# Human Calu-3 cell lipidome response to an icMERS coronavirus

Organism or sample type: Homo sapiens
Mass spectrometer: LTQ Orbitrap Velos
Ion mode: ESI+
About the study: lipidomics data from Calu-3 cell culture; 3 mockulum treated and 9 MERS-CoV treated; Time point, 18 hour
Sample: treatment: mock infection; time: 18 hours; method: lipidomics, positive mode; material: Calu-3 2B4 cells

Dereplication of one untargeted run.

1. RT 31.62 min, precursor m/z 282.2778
dominant (over 70%): 282.279 [C18H36NO+ precursor]. major (30 to 70%): 247.242 [C18H31+ loss of H2O + NH3],265.253 [C18H33O+ loss of NH3]. minor (10 to 30%): 97.101 [C7H13+],114.091 [C6H12NO+],135.117 [C10H15+],149.132 [C11H17+]. trace (up to 10%): 95.085 [C7H11+],100.075 [C5H10NO+],109.101 [C8H13+],111.080 [C7H11O+],111.117 [C8H15+],121.101 [C9H13+],123.117 [C9H15+],125.096 [C8H13O+],128.107 [C7H14NO+],139.112 [C9H15O+],142.123 [C8H16NO+],153.127 [C10H17O+],156.138 [C9H18NO+],163.148,170.154 [C10H20NO+],177.164,184.170 [C11H22NO+ loss of C7H14],191.179,198.185 [C12H24NO+ loss of C6H12],212.201 [C13H26NO+ loss of C5H10],226.216 [C14H28NO+ loss of C4H8].
ID: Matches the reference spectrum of FA 18:1 amide: C18H35NO, ion [M+H]+. The chain is known only by its carbons and double bonds.

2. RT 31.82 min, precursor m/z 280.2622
dominant (over 70%): 280.263 [C18H34NO+ precursor]. major (30 to 70%): 245.226 [C18H29+ loss of H2O + NH3],263.236 [C18H31O+ loss of NH3]. trace (up to 10%): 95.085 [C7H11+],97.101,109.101 [C8H13+],114.091 [C6H12NO+],121.101 [C9H13+],123.117 [C9H15+],128.107 [C7H14NO+],133.101 [C10H13+],135.117 [C10H15+],137.132 [C10H17+],142.122 [C8H16NO+],147.117 [C11H15+],149.132 [C11H17+],151.148 [C11H19+],156.138 [C9H18NO+],161.132,163.148 [C12H19+],165.163 [C12H21+],170.154 [C10H20NO+],175.148,179.179 [C13H23+],184.169 [C11H22NO+ loss of C7H12],189.163,198.185 [C12H24NO+ loss of C6H10],221.226 [C16H29+ loss of C2H5NO].
ID: Ion formula C18H34NO+; adduct and structure open. Class: Fatty Acyls. Estimated probability 1.00.

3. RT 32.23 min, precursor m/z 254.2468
dominant (over 70%): 254.248 [C16H32NO+ precursor]. minor (10 to 30%): 219.211 [C16H27+ loss of H2O + NH3],237.221 [C16H29O+ loss of NH3]. trace (up to 10%): 95.085 [C7H11+],97.064 [C6H9O+],97.101 [C7H13+],100.075 [C5H10NO+],109.101 [C8H13+],111.080 [C7H11O+],111.117 [C8H15+],114.091 [C6H12NO+],121.101 [C9H13+],123.117 [C9H15+],125.096 [C8H13O+],125.132 [C9H17+],128.107 [C7H14NO+],135.117 [C10H15+],137.132 [C10H17+],139.112 [C9H15O+],142.123 [C8H16NO+],149.132,153.127 [C10H17O+],156.138 [C9H18NO+ loss of C7H14],163.148,167.143 [C11H19O+ loss of C5H13N],170.154 [C10H20NO+ loss of C6H12],184.169 [C11H22NO+ loss of C5H10],198.185 [C12H24NO+ loss of C4H8].
ID: Likely formula C16H31NO ([M+H]+, ion C16H32NO+). Estimated probability 0.91.

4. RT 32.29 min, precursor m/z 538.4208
dominant (over 70%): 104.107 [C5H14NO+]. major (30 to 70%): 538.422 [C28H61NO6P+ precursor]. minor (10 to 30%): 184.073 [C5H15NO4P+]. trace (up to 10%): 125.000,167.980.
ID: Ion formula C28H61NO6P+; adduct and structure open. Estimated probability 1.00.

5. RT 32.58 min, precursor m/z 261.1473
dominant (over 70%): 135.080 [C9H11O+]. major (30 to 70%): 121.101 [C9H13+],135.116 [C10H15+],243.209. minor (10 to 30%): 116.049,134.931,243.176.
ID: Ion formula C16H21O3+; adduct and structure open. Estimated probability 0.98.

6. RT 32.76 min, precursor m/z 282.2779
dominant (over 70%): 282.279 [C18H36NO+ precursor]. major (30 to 70%): 247.242 [C18H31+ loss of H2O + NH3],265.252 [C18H33O+ loss of NH3]. minor (10 to 30%): 97.101 [C7H13+],135.117 [C10H15+]. trace (up to 10%): 95.085 [C7H11+],97.064 [C6H9O+],100.075 [C5H10NO+],109.101 [C8H13+],111.080 [C7H11O+],111.117 [C8H15+],114.091 [C6H12NO+],121.101 [C9H13+],123.117 [C9H15+],125.096 [C8H13O+],128.107 [C7H14NO+],139.112 [C9H15O+],142.123 [C8H16NO+],149.132 [C11H17+],153.127 [C10H17O+],156.138 [C9H18NO+],163.148,170.154 [C10H20NO+],177.164,184.169 [C11H22NO+ loss of C7H14],191.179,198.185 [C12H24NO+ loss of C6H12],212.201 [C13H26NO+ loss of C5H10].
ID: C18H35NO, seen as [M+H]+: FA 18:1 amide.

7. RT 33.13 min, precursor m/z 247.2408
dominant (over 70%): 247.242 [C18H31+ precursor]. minor (10 to 30%): 121.101 [C9H13+],135.117 [C10H15+],149.132 [C11H17+ loss of C7H14],163.148 [C12H19+ loss of C6H12]. trace (up to 10%): 93.069 [C7H9+],95.085 [C7H11+],97.101 [C7H13+],107.085 [C8H11+],109.101 [C8H13+],123.116 [C9H15+],124.087,128.953,137.132 [C10H17+],151.148 [C11H19+ loss of C7H12],164.921,165.164 [C12H21+ loss of C6H10],177.163 [C13H21+ loss of C5H10],179.179 [C13H23+ loss of C5H8],186.911,191.179 [C14H23+ loss of C4H8],205.196,206.977,219.211 [C16H27+ loss of C2H4],229.157.
ID: Ion formula C18H31+; adduct and structure open. Estimated probability 1.00.

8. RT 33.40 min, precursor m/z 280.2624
dominant (over 70%): 263.236 [C18H31O+ loss of NH3],280.263 [C18H34NO+ precursor]. major (30 to 70%): 245.226 [C18H29+ loss of H2O + NH3]. trace (up to 10%): 95.085 [C7H11+],97.101 [C7H13+],109.101 [C8H13+],114.091 [C6H12NO+],121.101 [C9H13+],123.117 [C9H15+],128.107 [C7H14NO+],133.101 [C10H13+],135.117 [C10H15+],137.132 [C10H17+],142.123 [C8H16NO+],147.117 [C11H15+],149.132 [C11H17+],151.148 [C11H19+],156.138 [C9H18NO+],161.132,163.148 [C12H19+],165.164 [C12H21+],170.154 [C10H20NO+],175.148,179.179 [C13H23+],184.169 [C11H22NO+ loss of C7H12],189.163,198.185 [C12H24NO+ loss of C6H10],221.226 [C16H29+ loss of C2H5NO].
ID: Ion formula C18H34NO+; adduct and structure open. Estimated probability 1.00.

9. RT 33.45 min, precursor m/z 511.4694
dominant (over 70%): 349.309,367.320 [C23H43O3+],385.330 [C23H45O4+],439.377 [C27H51O4+ loss of C5H12]. major (30 to 70%): 421.367. minor (10 to 30%): 95.085 [C7H11+],97.101 [C7H13+],109.101 [C8H13+],123.117 [C9H15+],128.953,135.116 [C10H15+],303.301,321.315 [C22H41O+],331.300,347.293,452.971,511.466 [C32H63O4+ precursor]. trace (up to 10%): 121.101 [C9H13+],124.078,125.097 [C8H13O+],149.133 [C11H17+],170.863,172.990,334.144,341.694,432.784,471.003,493.414.
ID: Ion formula C32H63O4+; adduct and structure open. Estimated probability 0.94.

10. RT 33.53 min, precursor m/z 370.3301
dominant (over 70%): 328.320 [C20H42NO2+ loss of C2H2O],370.332 [C22H44NO3+ precursor]. major (30 to 70%): 95.085 [C7H11+],97.101 [C7H13+],109.101 [C8H13+]. minor (10 to 30%): 111.116 [C8H15+],123.117 [C9H15+],127.112 [C8H15O+],137.132 [C10H17+],334.310 [C22H40NO+ loss of 2 H2O],352.351. trace (up to 10%): 99.080 [C6H11O+],102.091 [C5H12NO+],113.096 [C7H13O+],121.101 [C9H13+],125.132 [C9H17+],141.127 [C9H17O+],151.148 [C11H19+],155.143 [C10H19O+],169.158 [C11H21O+],179.179 [C13H23+],195.036,299.312,305.320,323.331,324.325 [C21H42NO+ loss of CH2O2],339.326,340.356.
ID: Likely formula C22H43NO3 ([M+H]+, ion C22H44NO3+). Estimated probability 0.93.

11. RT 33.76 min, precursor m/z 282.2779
dominant (over 70%): 282.279 [C18H36NO+ precursor]. major (30 to 70%): 247.242 [C18H31+ loss of H2O + NH3],265.252 [C18H33O+ loss of NH3]. minor (10 to 30%): 97.101 [C7H13+],135.117 [C10H15+]. trace (up to 10%): 95.085 [C7H11+],100.075 [C5H10NO+],109.101 [C8H13+],111.080 [C7H11O+],111.117 [C8H15+],114.091 [C6H12NO+],121.101 [C9H13+],123.117 [C9H15+],125.096 [C8H13O+],128.107 [C7H14NO+],139.112 [C9H15O+],142.123 [C8H16NO+],149.132 [C11H17+],153.127 [C10H17O+],156.138 [C9H18NO+],163.148,170.154 [C10H20NO+],177.164,184.169 [C11H22NO+ loss of C7H14],191.179,198.185 [C12H24NO+ loss of C6H12],212.201 [C13H26NO+ loss of C5H10],226.216 [C14H28NO+ loss of C4H8].
ID: C18H35NO, seen as [M+H]+: FA 18:1 amide.

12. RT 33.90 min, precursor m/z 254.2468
dominant (over 70%): 254.247 [C16H32NO+ precursor]. minor (10 to 30%): 219.210 [C16H27+ loss of H2O + NH3],237.221 [C16H29O+ loss of NH3]. trace (up to 10%): 95.085 [C7H11+],97.064 [C6H9O+],97.101 [C7H13+],100.075 [C5H10NO+],109.101 [C8H13+],111.080 [C7H11O+],111.117 [C8H15+],114.091 [C6H12NO+],121.101 [C9H13+],123.117 [C9H15+],125.096 [C8H13O+],125.132 [C9H17+],128.107 [C7H14NO+],135.117 [C10H15+],137.132 [C10H17+],139.112 [C9H15O+],142.122 [C8H16NO+],149.132,153.127 [C10H17O+],156.138 [C9H18NO+ loss of C7H14],163.148,167.143 [C11H19O+ loss of C5H13N],170.154 [C10H20NO+ loss of C6H12],184.169 [C11H22NO+ loss of C5H10],198.185 [C12H24NO+ loss of C4H8].
ID: Likely formula C16H31NO ([M+H]+, ion C16H32NO+). Class: Fatty Acyls. Estimated probability 0.91.

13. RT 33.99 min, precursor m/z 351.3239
dominant (over 70%): 95.085 [C7H11+],109.101 [C8H13+],123.117 [C9H15+],137.132 [C10H17+],183.138 [C11H19O2+]. major (30 to 70%): 97.101 [C7H13+],111.117 [C8H15+],113.060 [C6H9O2+],151.148 [C11H19+],165.127 [C11H17O+],179.179 [C13H23+],333.315 [C23H41O+ loss of H2O],351.323 [C23H43O2+ precursor]. minor (10 to 30%): 121.101 [C9H13+],123.080 [C8H11O+],137.096 [C9H13O+],141.091 [C8H13O2+],151.112 [C10H15O+],163.148 [C12H19+],165.164 [C12H21+],179.143 [C12H19O+],189.164 [C14H21+],193.159 [C13H21O+],207.174 [C14H23O+],221.190 [C15H25O+],231.210,249.221 [C17H29O+],315.305 [C23H39+ loss of 2 H2O].
ID: Ion formula C23H43O2+; adduct and structure open. Estimated probability 0.98.

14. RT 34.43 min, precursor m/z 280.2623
dominant (over 70%): 245.226 [C18H29+ loss of H2O + NH3],263.236 [C18H31O+ loss of NH3],280.263 [C18H34NO+ precursor]. minor (10 to 30%): 95.085 [C7H11+],109.101 [C8H13+],123.117 [C9H15+],149.132 [C11H17+],161.132,165.164 [C12H21+]. trace (up to 10%): 97.101 [C7H13+],114.091 [C6H12NO+],119.085 [C9H11+],121.101 [C9H13+],128.107 [C7H14NO+],133.101 [C10H13+],135.117 [C10H15+],137.132 [C10H17+],142.123 [C8H16NO+],147.117 [C11H15+],151.148 [C11H19+],156.138 [C9H18NO+],163.148 [C12H19+],170.154 [C10H20NO+],175.148,179.179 [C13H23+],184.169 [C11H22NO+ loss of C7H12],189.164,221.226 [C16H29+ loss of C2H5NO].
ID: Ion formula C18H34NO+; adduct and structure open. Estimated probability 1.00.

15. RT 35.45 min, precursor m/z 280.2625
dominant (over 70%): 245.226 [C18H29+ loss of H2O + NH3],263.236 [C18H31O+ loss of NH3],280.263 [C18H34NO+ precursor]. minor (10 to 30%): 95.085 [C7H11+],109.101 [C8H13+],123.117 [C9H15+],135.117 [C10H15+],137.132 [C10H17+],149.132 [C11H17+],165.163 [C12H21+]. trace (up to 10%): 97.101 [C7H13+],100.075 [C5H10NO+],114.091 [C6H12NO+],121.101 [C9H13+],128.107 [C7H14NO+],133.101 [C10H13+],142.122 [C8H16NO+],147.117 [C11H15+],151.148 [C11H19+],156.138 [C9H18NO+],161.132,163.148 [C12H19+],170.154 [C10H20NO+],175.148,179.179 [C13H23+],184.169 [C11H22NO+ loss of C7H12],189.164,198.185 [C12H24NO+ loss of C6H10].
ID: Ion formula C18H34NO+; adduct and structure open. Estimated probability 1.00.

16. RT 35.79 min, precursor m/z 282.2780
dominant (over 70%): 282.279 [C18H36NO+ precursor]. major (30 to 70%): 247.242 [C18H31+ loss of H2O + NH3],265.252 [C18H33O+ loss of NH3]. minor (10 to 30%): 97.101 [C7H13+],114.091 [C6H12NO+],135.117 [C10H15+]. trace (up to 10%): 95.085 [C7H11+],97.064 [C6H9O+],100.075 [C5H10NO+],109.101 [C8H13+],111.080 [C7H11O+],111.117 [C8H15+],121.101 [C9H13+],123.117 [C9H15+],125.096 [C8H13O+],128.107 [C7H14NO+],139.112 [C9H15O+],142.123 [C8H16NO+],149.132 [C11H17+],153.127 [C10H17O+],156.138 [C9H18NO+],163.148,170.154 [C10H20NO+],177.164,184.170 [C11H22NO+ loss of C7H14],191.179,198.185 [C12H24NO+ loss of C6H12],212.201 [C13H26NO+ loss of C5H10].
ID: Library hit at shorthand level: FA 18:1 amide | C18H35NO | [M+H]+. Belongs to fatty acid amide.

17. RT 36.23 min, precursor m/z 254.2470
dominant (over 70%): 254.248 [C16H32NO+ precursor]. minor (10 to 30%): 219.210 [C16H27+ loss of H2O + NH3],237.221 [C16H29O+ loss of NH3]. trace (up to 10%): 95.085 [C7H11+],97.064 [C6H9O+],97.101 [C7H13+],100.075 [C5H10NO+],107.085 [C8H11+],109.101 [C8H13+],111.080 [C7H11O+],111.117 [C8H15+],114.091 [C6H12NO+],121.101 [C9H13+],123.117 [C9H15+],125.096 [C8H13O+],128.107 [C7H14NO+],135.117 [C10H15+],137.132 [C10H17+],139.112 [C9H15O+],142.123 [C8H16NO+],149.132,153.127 [C10H17O+],156.138 [C9H18NO+ loss of C7H14],163.148,167.143 [C11H19O+ loss of C5H13N],170.154 [C10H20NO+ loss of C6H12],184.169 [C11H22NO+ loss of C5H10],198.185 [C12H24NO+ loss of C4H8].
ID: Likely formula C16H31NO ([M+H]+, ion C16H32NO+). Class: Fatty Acyls. Estimated probability 0.91.

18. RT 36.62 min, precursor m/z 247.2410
dominant (over 70%): 247.241 [C18H31+ precursor]. minor (10 to 30%): 121.101 [C9H13+],135.117 [C10H15+],149.132 [C11H17+ loss of C7H14],163.148 [C12H19+ loss of C6H12]. trace (up to 10%): 90.898,93.069 [C7H9+],95.085 [C7H11+],97.101,104.992,107.085 [C8H11+],109.101 [C8H13+],123.116 [C9H15+],124.086,128.953,137.133 [C10H17+],151.148 [C11H19+ loss of C7H12],163.012,164.921,165.164 [C12H21+ loss of C6H10],177.163 [C13H21+ loss of C5H10],179.179 [C13H23+ loss of C5H8],183.117,186.912,191.179 [C14H23+ loss of C4H8],205.060,205.193,206.976.
ID: Ion formula C18H31+; adduct and structure open. Estimated probability 1.00.

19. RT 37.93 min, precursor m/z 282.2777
dominant (over 70%): 282.279 [C18H36NO+ precursor]. major (30 to 70%): 247.242 [C18H31+ loss of H2O + NH3],265.252 [C18H33O+ loss of NH3]. minor (10 to 30%): 97.101 [C7H13+],114.091 [C6H12NO+],135.117 [C10H15+],149.132 [C11H17+]. trace (up to 10%): 95.085 [C7H11+],100.075 [C5H10NO+],109.101 [C8H13+],111.080 [C7H11O+],111.117 [C8H15+],121.101 [C9H13+],123.117 [C9H15+],125.096 [C8H13O+],128.107 [C7H14NO+],139.112 [C9H15O+],142.123 [C8H16NO+],153.127 [C10H17O+],156.138 [C9H18NO+],163.148,170.154 [C10H20NO+],177.164,184.170 [C11H22NO+ loss of C7H14],191.179,198.185 [C12H24NO+ loss of C6H12],212.201 [C13H26NO+ loss of C5H10],226.216 [C14H28NO+ loss of C4H8].
ID: Lipid FA 18:1 amide (C18H35NO, [M+H]+), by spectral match. Class: fatty acid amide.

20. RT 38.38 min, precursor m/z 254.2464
dominant (over 70%): 254.247 [C16H32NO+ precursor]. minor (10 to 30%): 219.210 [C16H27+ loss of H2O + NH3],237.221 [C16H29O+ loss of NH3]. trace (up to 10%): 95.085 [C7H11+],97.065 [C6H9O+],97.101 [C7H13+],100.075 [C5H10NO+],109.101 [C8H13+],111.080 [C7H11O+],111.117 [C8H15+],114.091 [C6H12NO+],121.101 [C9H13+],123.117 [C9H15+],125.096 [C8H13O+],125.132 [C9H17+],128.107 [C7H14NO+],135.117 [C10H15+],137.132 [C10H17+],139.112 [C9H15O+],142.122 [C8H16NO+],149.132,153.127 [C10H17O+],156.138 [C9H18NO+ loss of C7H14],163.148,167.143 [C11H19O+ loss of C5H13N],170.154 [C10H20NO+ loss of C6H12],184.169 [C11H22NO+ loss of C5H10],198.185 [C12H24NO+ loss of C4H8].
ID: Likely formula C16H31NO ([M+H]+, ion C16H32NO+). Class: Fatty Acyls. Estimated probability 0.91.

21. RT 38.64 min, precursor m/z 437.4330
dominant (over 70%): 97.101 [C7H13+],109.101 [C8H13+],111.116 [C8H15+]. major (30 to 70%): 95.085 [C7H11+],123.117 [C9H15+],125.132 [C9H17+],137.132 [C10H17+],151.148 [C11H19+]. minor (10 to 30%): 127.111 [C8H15O+],149.132 [C11H17+],165.163 [C12H21+],179.179 [C13H23+],191.179 [C14H23+],193.195 [C14H25+],337.346 [C23H45O+],365.340 [C24H45O2+ loss of C5H12]. trace (up to 10%): 107.085 [C8H11+],121.101 [C9H13+],135.117 [C10H15+],139.148 [C10H19+],163.148 [C12H19+],177.163 [C13H21+],207.210 [C15H27+],225.221 [C15H29O+],233.226 [C17H29+],235.242 [C17H31+],329.319,347.330.
ID: Ion formula C29H57O2+; adduct and structure open. Estimated probability 0.96.

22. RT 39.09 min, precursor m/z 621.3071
dominant (over 70%): 223.052 [C11H12O3P+],271.205 [C19H27O+],279.114 [C15H20O3P+],433.153 [C19H31O7P2+],621.309 [C33H51O7P2+ precursor]. major (30 to 70%): 215.143 [C15H19O+],453.122 [C21H27O7P2+],509.184 [C25H35O7P2+]. minor (10 to 30%): 147.117 [C11H15+],159.080 [C11H11O+],193.041,213.164 [C16H21+],241.062 [C11H14O4P+],243.174 [C17H23O+],244.997 [C5H11O7P2+],297.124 [C15H22O4P+],321.028 [C11H15O7P2+],335.177 [C19H28O3P+],377.091 [C15H23O7P2+],397.059 [C17H19O7P2+]. trace (up to 10%): 175.016 [C6H8O4P+],197.132 [C15H17+],205.041,239.047 [C11H12O4P+],241.195 [C18H25+],281.130 [C15H22O3P+],295.109 [C15H20O4P+],387.172 [C22H28O4P+].
ID: Likely formula C33H50O7P2 ([M+H]+, ion C33H51O7P2+). Class: Benzene and substituted derivatives. Estimated probability 0.96.
Possible structures for C33H50O7P2 [M+H]+ (probability): 30% CC(C)(C)c1ccc(OP2OCC3(CO2)COP(=O)(Oc2ccc(C(C)(C)C)cc2C(C)(C)C)OC3)c(C(C)(C)C)c1; 4% CC(C)(C)c1ccc(OP2(=O)OCC3(CO2)COP(=O)(c2ccc(C(C)(C)C)cc2C(C)(C)C)OC3)c(C(C)(C)C)c1 (in silico); 66% something else
